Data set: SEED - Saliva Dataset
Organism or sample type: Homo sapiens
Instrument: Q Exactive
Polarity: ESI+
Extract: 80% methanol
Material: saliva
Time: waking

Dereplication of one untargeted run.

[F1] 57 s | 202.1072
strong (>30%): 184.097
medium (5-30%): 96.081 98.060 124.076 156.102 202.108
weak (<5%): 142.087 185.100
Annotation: Ion formula C9H16NO4+; adduct and structure open. Confidence 1.00.
Peak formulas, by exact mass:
  202.108 C9H16NO4+ precursor
  184.097 C9H14NO3+ loss of H2O
  156.102 C8H14NO2+ loss of CH2O2
  124.076 C7H10NO+ loss of C2H6O3
  98.060 C5H8NO+ loss of C4H8O3
  96.081 C6H10N+ loss of C3H6O4

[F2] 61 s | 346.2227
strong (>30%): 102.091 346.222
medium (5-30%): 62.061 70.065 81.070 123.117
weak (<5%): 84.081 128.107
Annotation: C17H32NO6+; most likely C17H31NO6 as [M+H]+. No structure assigned. Confidence 0.99.
Structure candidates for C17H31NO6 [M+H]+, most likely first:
  0.16 CC1(C)CC(OC(=O)CCC(=O)OCCO)CC(C)(C)N1CCO (in silico)
  0.05 CC1(C)CC(OCCOC(=O)CCC(=O)O)CC(C)(C)N1CCO (in silico)
  0.79 none of these
Peak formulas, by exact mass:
  346.222 C17H32NO6+ precursor
  123.117 C9H15+
  102.091 C5H12NO+
  81.070 C6H9+
  70.065 C4H8N+
  62.061 C2H8NO+

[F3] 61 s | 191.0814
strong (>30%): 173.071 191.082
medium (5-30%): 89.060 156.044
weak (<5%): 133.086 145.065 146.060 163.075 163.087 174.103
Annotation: C10H11N2O2+; most likely C10H10N2O2 as [M+H]+. No structure assigned. Confidence 0.75.
Peak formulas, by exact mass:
  191.082 C10H11N2O2+ precursor
  173.071 C10H9N2O+ loss of H2O
  163.087 C9H11N2O+ loss of CO
  156.044 C10H6NO+ loss of H2O + NH3

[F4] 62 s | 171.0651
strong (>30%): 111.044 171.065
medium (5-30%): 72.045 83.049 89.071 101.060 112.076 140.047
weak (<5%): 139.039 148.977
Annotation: C8H11O4+; most likely C8H10O4 as [M+H]+. No structure assigned. Confidence 0.90.
Structure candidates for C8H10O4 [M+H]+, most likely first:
  0.06 COc1cc(O)cc(OC)c1O
  0.04 2,5-dimethoxybenzene-1,3-diol, COc1cc(O)c(OC)c(O)c1
  0.04 3,5-dimethoxybenzene-1,2-diol, COc1cc(O)c(O)c(OC)c1
  0.86 none of these
Peak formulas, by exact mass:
  171.065 C8H11O4+ precursor
  140.047 C7H8O3+•
  139.039 C7H7O3+ loss of CH4O
  111.044 C6H7O2+ loss of C2H4O2
  101.060 C5H9O2+ loss of C3H2O2
  83.049 C5H7O+ loss of C3H4O3

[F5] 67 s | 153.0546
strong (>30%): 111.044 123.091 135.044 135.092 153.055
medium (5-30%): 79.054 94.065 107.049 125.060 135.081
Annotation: Ion formula C8H9O3+; adduct and structure open. Confidence 0.99.
Peak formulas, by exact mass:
  153.055 C8H9O3+ precursor
  135.044 C8H7O2+ loss of H2O
  125.060 C7H9O2+ loss of CO
  111.044 C6H7O2+ loss of C2H2O
  107.049 C7H7O+ loss of CH2O2
  79.054 C6H7+ loss of C2H2O3

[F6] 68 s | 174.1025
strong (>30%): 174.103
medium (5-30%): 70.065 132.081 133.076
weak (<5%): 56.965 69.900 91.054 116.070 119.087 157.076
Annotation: Ion formula C10H12N3+; adduct and structure open. Confidence 0.99.
Peak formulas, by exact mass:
  174.103 C10H12N3+ precursor
  157.076 C10H9N2+ loss of NH3
  133.076 C8H9N2+ loss of C2H3N
  132.081 C9H10N+ loss of CH2N2
  91.054 C7H7+ loss of C3H5N3
  70.065 C4H8N+ loss of C6H4N2

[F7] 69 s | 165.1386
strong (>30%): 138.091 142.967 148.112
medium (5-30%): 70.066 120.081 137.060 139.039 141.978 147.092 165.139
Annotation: Ion formula C10H17N2+; adduct and structure open. Confidence 0.97.
Peak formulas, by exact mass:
  165.139 C10H17N2+ precursor
  148.112 C10H14N+ loss of NH3
  120.081 C8H10N+ loss of C2H7N
  70.066 C4H8N+ loss of C6H9N

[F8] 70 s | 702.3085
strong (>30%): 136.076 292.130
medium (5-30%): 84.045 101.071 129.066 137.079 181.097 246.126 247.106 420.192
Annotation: C32H44N7O11+; most likely C32H43N7O11 as [M+H]+. No structure assigned. Confidence 0.97.
Structure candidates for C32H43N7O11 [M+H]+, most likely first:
  0.22 CC(O)C(NC(=O)C(Cc1ccc(O)cc1)NC(=O)C(CCC(N)=O)NC(=O)C(CCC(N)=O)NC(=O)C(N)Cc1ccc(O)cc1)C(=O)O (in silico)
  0.78 none of these
Peak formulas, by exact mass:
  420.192 C24H26N3O4+
  181.097 C9H13N2O2+
  136.076 C8H10NO+
  129.066 C5H9N2O2+
  101.071 C4H9N2O+
  84.045 C4H6NO+
